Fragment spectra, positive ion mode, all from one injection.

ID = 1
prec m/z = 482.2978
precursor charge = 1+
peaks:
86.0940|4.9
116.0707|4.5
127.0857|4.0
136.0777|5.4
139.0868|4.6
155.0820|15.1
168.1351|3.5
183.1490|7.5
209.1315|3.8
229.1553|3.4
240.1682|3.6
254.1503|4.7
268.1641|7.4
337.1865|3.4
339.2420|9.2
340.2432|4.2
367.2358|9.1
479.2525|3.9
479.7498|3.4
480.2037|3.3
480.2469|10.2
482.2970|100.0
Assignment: Likely formula C23H39N5O6 ([M+H]+, ion C23H40N5O6+). Likely class: Polypeptides. Confidence 0.93. Observed at 150 s.
Peaks: m/z 482.2970 precursor; m/z 367.2358 C18H31N4O4+ (C5H9NO2 lost); m/z 339.2420 C22H31N2O+ (CH9N3O5 lost); m/z 337.1865 C16H25N4O4+ (C7H15NO2 lost); m/z 268.1641 C13H22N3O3+; m/z 254.1503 C12H20N3O3+; m/z 240.1682 C7H22N5O4+; m/z 229.1553 C11H21N2O3+; m/z 209.1315 C16H17+; m/z 183.1490 C10H19N2O+; m/z 155.0820 C7H11N2O2+; m/z 139.0868 C7H11N2O+; m/z 127.0857 C6H11N2O+; m/z 116.0707 C5H10NO2+

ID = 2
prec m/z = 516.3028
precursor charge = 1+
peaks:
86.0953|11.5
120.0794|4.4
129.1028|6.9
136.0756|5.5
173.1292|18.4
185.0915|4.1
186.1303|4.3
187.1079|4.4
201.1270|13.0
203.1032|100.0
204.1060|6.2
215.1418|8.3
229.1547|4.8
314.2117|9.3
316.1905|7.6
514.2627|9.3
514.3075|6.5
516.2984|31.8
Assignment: Likely formula C23H41N5O8 ([M+H]+, ion C23H42N5O8+). Likely class: Polypeptides. Confidence 0.94. Observed at 167 s.
Peaks: m/z 516.2984 precursor; m/z 314.2117 C20H28NO2+; m/z 229.1547 C11H21N2O3+; m/z 203.1032 C8H15N2O4+; m/z 201.1270 C14H17O+; m/z 187.1079 C8H15N2O3+; m/z 185.0915 C8H13N2O3+; m/z 173.1292 C8H17N2O2+; m/z 136.0756 C8H10NO+; m/z 129.1028 C6H13N2O+; m/z 86.0953 C5H12N+

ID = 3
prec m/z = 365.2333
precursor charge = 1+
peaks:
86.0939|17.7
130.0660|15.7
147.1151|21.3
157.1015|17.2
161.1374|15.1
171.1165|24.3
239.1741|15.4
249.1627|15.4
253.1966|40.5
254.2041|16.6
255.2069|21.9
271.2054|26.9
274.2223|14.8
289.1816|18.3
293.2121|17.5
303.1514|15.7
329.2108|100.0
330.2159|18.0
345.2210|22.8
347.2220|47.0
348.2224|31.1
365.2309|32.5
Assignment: The ion is C21H33O5+. Confidence 0.99. Observed at 221 s.
Ranked candidates for C21H32O5 [M+H]+: Tetrahydrocortisone, CC12CCC(O)CC1CCC1C2C(=O)CC2(C)C1CCC2(O)C(=O)CO 0.22; 3a,11b,21-Trihydroxy-20-oxo-5b-pregnan-18-al, CC12CCC(O)CC1CCC1C2C(O)CC2(C=O)C(C(=O)CO)CCC12 0.04; other 0.74
Peaks: m/z 365.2309 precursor; m/z 347.2220 C21H31O4+ (H2O lost); m/z 329.2108 C21H29O3+ (2 H2O lost); m/z 293.2121 C18H29O3+ (C3H4O2 lost); m/z 289.1816 C18H25O3+ (C3H8O2 lost); m/z 271.2054 C19H27O+ (C2H6O4 lost); m/z 254.2041 C19H26+•; m/z 253.1966 C19H25+ (C2H8O5 lost); m/z 249.1627 C19H21+ (C2H12O5 lost); m/z 171.1165 C13H15+ (C8H18O5 lost); m/z 157.1015 C12H13+

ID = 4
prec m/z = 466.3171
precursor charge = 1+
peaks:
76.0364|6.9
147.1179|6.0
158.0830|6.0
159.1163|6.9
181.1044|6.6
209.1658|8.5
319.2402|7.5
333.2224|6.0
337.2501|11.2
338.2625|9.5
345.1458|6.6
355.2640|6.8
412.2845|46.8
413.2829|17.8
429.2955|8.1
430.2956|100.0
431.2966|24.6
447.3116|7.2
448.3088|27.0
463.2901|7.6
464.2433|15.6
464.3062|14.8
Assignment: Formula C26H43NO6, ion [M+H]+. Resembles glycohyocholic acid (C12CCC3(C)C(C(C)CCC(=O)NCC(=O)O)CCC3C1C(O)C(O)C1CC(O)CCC12C) but not peak for peak; possibly an isomer. Belongs to Lipids and lipid-like molecules / Steroids and steroid derivatives. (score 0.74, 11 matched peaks). Observed at 265 s.
Peaks: m/z 448.3088 C26H42NO5+ (H2O lost); m/z 430.2956 C26H40NO4+ (2 H2O lost); m/z 412.2845 C26H38NO3+ (3 H2O lost); m/z 355.2640 C24H35O2+ (C2H9NO4 lost); m/z 337.2501 C24H33O+ (C2H11NO5 lost); m/z 319.2402 C24H31+ (C2H13NO6 lost)

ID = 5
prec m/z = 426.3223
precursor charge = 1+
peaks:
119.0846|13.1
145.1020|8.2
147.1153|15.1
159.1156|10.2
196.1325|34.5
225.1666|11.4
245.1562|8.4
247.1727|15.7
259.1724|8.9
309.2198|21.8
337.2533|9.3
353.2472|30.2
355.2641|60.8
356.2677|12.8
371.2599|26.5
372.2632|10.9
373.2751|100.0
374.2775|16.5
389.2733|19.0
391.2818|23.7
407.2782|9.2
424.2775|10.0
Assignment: The ion is C24H44NO5+. Likely class: Steroids and steroid derivatives. Confidence 1.00. Observed at 293 s.
Peaks: m/z 391.2818 C24H39O4+ (H2O + NH3 lost); m/z 373.2751 C24H37O3+ (2 H2O + NH3 lost); m/z 355.2641 C24H35O2+ (H9NO3 lost); m/z 337.2533 C24H33O+ (H11NO4 lost); m/z 309.2198 C22H29O+ (C2H15NO4 lost); m/z 196.1325 C11H18NO2+; m/z 159.1156 C12H15+; m/z 145.1020 C11H13+; m/z 119.0846 C9H11+

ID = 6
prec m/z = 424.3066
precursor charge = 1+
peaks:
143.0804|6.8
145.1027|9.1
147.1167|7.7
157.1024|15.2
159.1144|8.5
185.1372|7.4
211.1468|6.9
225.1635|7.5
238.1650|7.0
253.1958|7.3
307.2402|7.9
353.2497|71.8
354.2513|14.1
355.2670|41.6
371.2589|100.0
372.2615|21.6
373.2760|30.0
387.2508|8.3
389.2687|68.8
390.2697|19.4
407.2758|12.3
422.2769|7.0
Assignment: The ion is C24H42NO5+. Likely class: Steroids and steroid derivatives. Confidence 0.99. Observed at 324 s.
Ranked candidates for C24H38O5 [M+NH4]+: 3-alpha-7-beta-12-keto, CC(CCC(=O)O)C1CCC2C3C(O)CC4CC(O)CCC4(C)C3CC(=O)C12C 0.26; 7-Ketodeoxycholic acid, CC(CCC(=O)O)C1CCC2C3C(=O)CC4CC(O)CCC4(C)C3CC(O)C12C 0.17; CC(CCC(=O)O)C1CCC2C3OC(=O)CC4CC(O)CCC4(C)C3CCC12C 0.06; CC(CCC(=O)O)C1CCC2C3CCC4CC(O)CCC4(C)C3CC(=O)OC12C 0.04; other 0.47
Peaks: m/z 389.2687 C24H37O4+ (H2O + NH3 lost); m/z 371.2589 C24H35O3+ (2 H2O + NH3 lost); m/z 353.2497 C24H33O2+ (H9NO3 lost); m/z 307.2402 C23H31+ (CH11NO5 lost); m/z 238.1650 C10H24NO5+ (C14H18 lost); m/z 225.1635 C17H21+ (C7H21NO5 lost); m/z 211.1468 C16H19+; m/z 147.1167 C11H15+

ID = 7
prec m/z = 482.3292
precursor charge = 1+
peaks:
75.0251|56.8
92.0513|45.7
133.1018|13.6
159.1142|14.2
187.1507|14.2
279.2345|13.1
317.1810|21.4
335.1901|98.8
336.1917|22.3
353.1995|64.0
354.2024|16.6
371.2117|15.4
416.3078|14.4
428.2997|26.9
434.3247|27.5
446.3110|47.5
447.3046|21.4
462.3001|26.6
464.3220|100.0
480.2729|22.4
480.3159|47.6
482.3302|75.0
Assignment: Likely formula C27H47NO4S ([M+H]+, ion C27H48NO4S+). Likely class: Steroids and steroid derivatives. Confidence 0.93. Observed at 333 s.
Ranked candidates for C27H47NO4S [M+H]+: CSCCNC(=O)CCC(C)C1CCC2C3C(O)C(O)C4CC(O)CCC4(C)C3CCC12C 0.26; CSCCNC(=O)CCC(C)C1CCC2C3C(O)CC4CC(O)CCC4(C)C3CC(O)C12C 0.11; CSCCNC1CCC2(C)C(C1)CC(O)C1C2CC(O)C2(C)C(C(C)CCC(=O)O)CCC12 0.07; other 0.56
Peaks: m/z 482.3302 precursor; m/z 464.3220 C27H46NO3S+ (H2O lost); m/z 446.3110 C27H44NO2S+ (2 H2O lost); m/z 434.3247 C26H44NO4+ (CH4S lost); m/z 428.2997 C27H42NOS+ (3 H2O lost); m/z 371.2117 C19H33NO4S+•; m/z 353.1995 C19H31NO3S+•; m/z 335.1901 C19H29NO2S+•; m/z 187.1507 C11H23S+; m/z 133.1018 C10H13+; m/z 75.0251 C3H7S+

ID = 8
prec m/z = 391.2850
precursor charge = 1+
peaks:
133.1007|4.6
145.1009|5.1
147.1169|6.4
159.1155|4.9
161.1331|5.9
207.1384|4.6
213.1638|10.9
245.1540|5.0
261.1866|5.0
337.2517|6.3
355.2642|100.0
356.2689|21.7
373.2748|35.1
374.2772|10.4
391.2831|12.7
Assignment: Level 2: cholic acid | C24H40O5 | [M+H-H2O]+ | CC(CCC(=O)O)C1CCC2C3C(O)CC4CC(O)CCC4(C)C3CC(O)C12C The isomer CC(CCC(=O)O)C1CCC2(O)C3C(O)CC4CC(O)CCC4(C)C3CCC12C fits about as well. Belongs to Lipids and lipid-like molecules > Steroids and steroid derivatives. Observed at 341 s.
Peaks: m/z 391.2831 precursor; m/z 373.2748 C24H37O3+ (H2O lost); m/z 355.2642 C24H35O2+ (2 H2O lost); m/z 337.2517 C24H33O+ (3 H2O lost); m/z 261.1866 C17H25O2+ (C7H14O2 lost); m/z 245.1540 C16H21O2+ (C8H18O2 lost); m/z 213.1638 C16H21+ (C8H18O4 lost); m/z 207.1384 C13H19O2+ (C11H20O2 lost); m/z 161.1331 C12H17+; m/z 147.1169 C11H15+; m/z 145.1009 C11H13+; m/z 133.1007 C10H13+

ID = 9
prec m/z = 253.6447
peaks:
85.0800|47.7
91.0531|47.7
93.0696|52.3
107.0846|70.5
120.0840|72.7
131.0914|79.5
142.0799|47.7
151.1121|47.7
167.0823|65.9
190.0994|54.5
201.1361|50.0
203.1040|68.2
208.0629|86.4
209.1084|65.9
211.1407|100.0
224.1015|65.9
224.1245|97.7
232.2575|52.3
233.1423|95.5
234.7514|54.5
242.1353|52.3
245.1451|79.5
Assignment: No confident match or formula. Observed at 381 s.

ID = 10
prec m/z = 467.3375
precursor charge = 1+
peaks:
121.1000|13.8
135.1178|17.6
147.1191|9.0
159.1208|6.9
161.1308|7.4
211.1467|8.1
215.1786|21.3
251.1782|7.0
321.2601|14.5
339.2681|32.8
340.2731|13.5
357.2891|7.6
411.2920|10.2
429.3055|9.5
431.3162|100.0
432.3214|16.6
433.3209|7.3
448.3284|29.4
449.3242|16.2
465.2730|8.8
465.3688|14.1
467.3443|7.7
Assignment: Likely formula C27H46O6 ([M+H]+, ion C27H47O6+). Likely class: Steroids and steroid derivatives. Confidence 0.94. Observed at 382 s.
Ranked candidates for C27H46O6 [M+H]+: CC(CCC(=O)OCC(O)CO)C1CCC2C3C(O)CC4CC(O)CCC4(C)C3CCC12C (in silico) 0.05; CC(CCC(=O)OCC(O)CO)C1CCC2C3CC(O)C4CC(O)CCC4(C)C3CCC12C (in silico) 0.03; CC(CCC(=O)OC(CO)CO)C1CCC2C3CCC4CC(O)CCC4(C)C3CC(O)C12C (in silico) 0.03; other 0.89
Peaks: m/z 449.3242 C27H45O5+ (H2O lost); m/z 431.3162 C27H43O4+ (2 H2O lost); m/z 339.2681 C24H35O+ (C3H12O5 lost); m/z 251.1782 C19H23+; m/z 215.1786 C16H23+; m/z 211.1467 C16H19+; m/z 135.1178 C10H15+; m/z 121.1000 C9H13+

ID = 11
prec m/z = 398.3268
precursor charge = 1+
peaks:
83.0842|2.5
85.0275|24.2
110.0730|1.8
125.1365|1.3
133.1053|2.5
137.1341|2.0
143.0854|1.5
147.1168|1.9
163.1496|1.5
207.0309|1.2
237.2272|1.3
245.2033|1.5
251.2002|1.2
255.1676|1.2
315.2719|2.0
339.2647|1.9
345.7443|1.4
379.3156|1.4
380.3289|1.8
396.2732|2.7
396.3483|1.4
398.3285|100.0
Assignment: The ion is C23H44NO4+. Likely class: Fatty Acyls. Confidence 0.94. Observed at 443 s.
Peaks: m/z 398.3285 precursor; m/z 251.2002 C16H27O2+ (C7H17NO2 lost); m/z 147.1168 C11H15+; m/z 143.0854 C11H11+; m/z 85.0275 C4H5O2+

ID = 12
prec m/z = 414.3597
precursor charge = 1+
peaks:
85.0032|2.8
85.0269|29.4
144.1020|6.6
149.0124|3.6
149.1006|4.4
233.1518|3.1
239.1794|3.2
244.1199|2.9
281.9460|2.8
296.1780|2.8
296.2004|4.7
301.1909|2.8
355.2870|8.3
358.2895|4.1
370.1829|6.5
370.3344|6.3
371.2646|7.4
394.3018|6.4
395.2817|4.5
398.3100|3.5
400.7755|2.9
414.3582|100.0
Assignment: Level 3: CAR 17:0 | C24H47NO4 | [M+H]+. Observed at 500 s.
Peaks: m/z 414.3582 precursor; m/z 144.1020 C7H14NO2+

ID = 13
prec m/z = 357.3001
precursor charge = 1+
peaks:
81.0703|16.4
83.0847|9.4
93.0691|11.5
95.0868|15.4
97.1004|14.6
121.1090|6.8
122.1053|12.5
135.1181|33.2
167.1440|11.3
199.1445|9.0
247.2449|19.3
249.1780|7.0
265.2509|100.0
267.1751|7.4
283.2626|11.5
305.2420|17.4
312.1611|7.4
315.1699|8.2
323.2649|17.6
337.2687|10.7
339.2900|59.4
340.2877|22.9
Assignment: The ion is C21H41O4+. Confidence 1.00. Observed at 505 s.
Peaks: m/z 339.2900 C21H39O3+ (H2O lost); m/z 283.2626 C18H35O2+ (C3H6O2 lost); m/z 265.2509 C18H33O+ (C3H8O3 lost); m/z 167.1440 C11H19O+ (C10H22O3 lost); m/z 97.1004 C7H13+; m/z 93.0691 C7H9+; m/z 83.0847 C6H11+; m/z 81.0703 C6H9+

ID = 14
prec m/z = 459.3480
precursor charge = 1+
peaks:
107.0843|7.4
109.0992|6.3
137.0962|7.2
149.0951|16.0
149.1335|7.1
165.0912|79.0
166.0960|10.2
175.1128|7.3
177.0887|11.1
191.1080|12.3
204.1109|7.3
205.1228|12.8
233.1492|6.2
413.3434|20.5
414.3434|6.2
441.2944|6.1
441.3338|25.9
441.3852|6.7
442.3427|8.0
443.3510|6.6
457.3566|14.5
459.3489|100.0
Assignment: The ion is C29H47O4+. Likely class: Prenol lipids. Confidence 0.99. Observed at 594 s.
Peaks: m/z 459.3489 precursor; m/z 442.3427 C29H46O3+•; m/z 441.3338 C29H45O3+ (H2O lost); m/z 413.3434 C28H45O2+ (CH2O2 lost); m/z 205.1228 C13H17O2+; m/z 191.1080 C12H15O2+; m/z 175.1128 C12H15O+; m/z 165.0912 C10H13O2+; m/z 149.1335 C11H17+; m/z 149.0951 C10H13O+; m/z 137.0962 C9H13O+; m/z 107.0843 C8H11+

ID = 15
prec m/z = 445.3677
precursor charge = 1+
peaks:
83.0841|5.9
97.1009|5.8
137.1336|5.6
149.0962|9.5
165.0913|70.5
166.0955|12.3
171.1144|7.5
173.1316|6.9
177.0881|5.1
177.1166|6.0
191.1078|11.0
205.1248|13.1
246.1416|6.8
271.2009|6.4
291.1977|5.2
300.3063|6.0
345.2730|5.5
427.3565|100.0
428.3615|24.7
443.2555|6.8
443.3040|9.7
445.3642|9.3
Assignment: The ion is C29H49O3+. Likely class: Prenol lipids. Confidence 1.00. Observed at 608 s.
Ranked candidates for C29H48O3 [M+H]+: Cc1c(C)c2c(c(C)c1O)CCC(C)(CCCC(C)CCCC(C)CCCC(C)C=O)O2 (in silico) 0.09; CC(C)=CCCC(C)CCCC(C)CCCC(C)(O)CCC1=C(C)C(=O)C(C)=C(C)C1=O 0.03; other 0.88
Peaks: m/z 445.3642 precursor; m/z 427.3565 C29H47O2+ (H2O lost); m/z 191.1078 C12H15O2+; m/z 173.1316 C13H17+; m/z 165.0913 C10H13O2+; m/z 149.0962 C10H13O+; m/z 137.1336 C10H17+; m/z 97.1009 C7H13+

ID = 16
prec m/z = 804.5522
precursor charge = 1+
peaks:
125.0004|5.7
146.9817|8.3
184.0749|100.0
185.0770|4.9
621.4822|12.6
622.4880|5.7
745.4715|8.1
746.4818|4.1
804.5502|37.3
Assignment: The ion is C44H80NNaO8P+. Likely class: Glycerophospholipids. Confidence 0.98. Observed at 652 s.
Peaks: m/z 804.5502 precursor; m/z 184.0749 C12H10NO+; m/z 146.9817 C2H5NaO4P+

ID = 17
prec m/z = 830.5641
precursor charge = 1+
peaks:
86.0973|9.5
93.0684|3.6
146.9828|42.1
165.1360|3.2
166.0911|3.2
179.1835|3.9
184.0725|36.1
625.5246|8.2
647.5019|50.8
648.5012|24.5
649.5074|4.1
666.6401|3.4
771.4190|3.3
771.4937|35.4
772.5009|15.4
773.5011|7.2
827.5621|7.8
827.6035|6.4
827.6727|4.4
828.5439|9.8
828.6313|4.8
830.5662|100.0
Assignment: Lipid PC 38:5 (C46H82NO8P, [M+Na]+); chains and positions are not fixed. Confidence 0.90. Observed at 680 s.
Peaks: m/z 830.5662 precursor; m/z 772.5009 C43H74NaO8P+•; m/z 771.4937 C43H73NaO8P+ (C3H9N lost); m/z 146.9828 C2H5NaO4P+; m/z 86.0973 C5H12N+

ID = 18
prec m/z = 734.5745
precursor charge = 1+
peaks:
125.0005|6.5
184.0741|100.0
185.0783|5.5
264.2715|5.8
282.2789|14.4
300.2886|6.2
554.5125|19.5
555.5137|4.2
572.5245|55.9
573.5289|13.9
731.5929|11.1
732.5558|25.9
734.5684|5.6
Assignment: phosphatidylcholine; PC 32:0; C40H80NO8P; [M+H]+. Observed at 712 s.
Peaks: m/z 734.5684 precursor; m/z 572.5245 C34H70NO5+ (C6H11O3P lost); m/z 554.5125 C34H68NO4+ (C6H13O4P lost); m/z 300.2886 C18H38NO2+; m/z 282.2789 C18H36NO+; m/z 184.0741 C5H15NO4P+; m/z 125.0005 C2H6O4P+

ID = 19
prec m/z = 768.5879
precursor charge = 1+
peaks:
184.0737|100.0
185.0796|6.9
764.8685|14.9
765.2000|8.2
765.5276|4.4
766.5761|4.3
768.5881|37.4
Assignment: [M+H]+ of PC O-36:4, C44H82NO7P (rule-based lipid annotation). Sum composition; the individual chains are not resolved. Observed at 750 s.
Peaks: m/z 768.5881 precursor; m/z 184.0737 C5H15NO4P+

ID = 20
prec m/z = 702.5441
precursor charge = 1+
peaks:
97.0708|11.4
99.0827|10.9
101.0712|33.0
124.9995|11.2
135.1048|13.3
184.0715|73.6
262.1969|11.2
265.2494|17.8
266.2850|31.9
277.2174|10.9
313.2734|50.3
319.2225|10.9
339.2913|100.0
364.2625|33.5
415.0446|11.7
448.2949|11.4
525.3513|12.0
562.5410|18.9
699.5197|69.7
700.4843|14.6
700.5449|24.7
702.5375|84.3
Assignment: The ion is C39H77NO7P+. Likely class: Glycerophospholipids. Confidence 0.97. Observed at 774 s.
Peaks: m/z 702.5375 precursor; m/z 313.2734 C19H37O3+; m/z 277.2174 C18H29O2+; m/z 266.2850 C18H36N+; m/z 184.0715 C9H12O4+•; m/z 135.1048 C9H13N+•; m/z 124.9995 C2H6O4P+

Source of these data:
Source: Mus musculus
MS platform: maXis
Preparation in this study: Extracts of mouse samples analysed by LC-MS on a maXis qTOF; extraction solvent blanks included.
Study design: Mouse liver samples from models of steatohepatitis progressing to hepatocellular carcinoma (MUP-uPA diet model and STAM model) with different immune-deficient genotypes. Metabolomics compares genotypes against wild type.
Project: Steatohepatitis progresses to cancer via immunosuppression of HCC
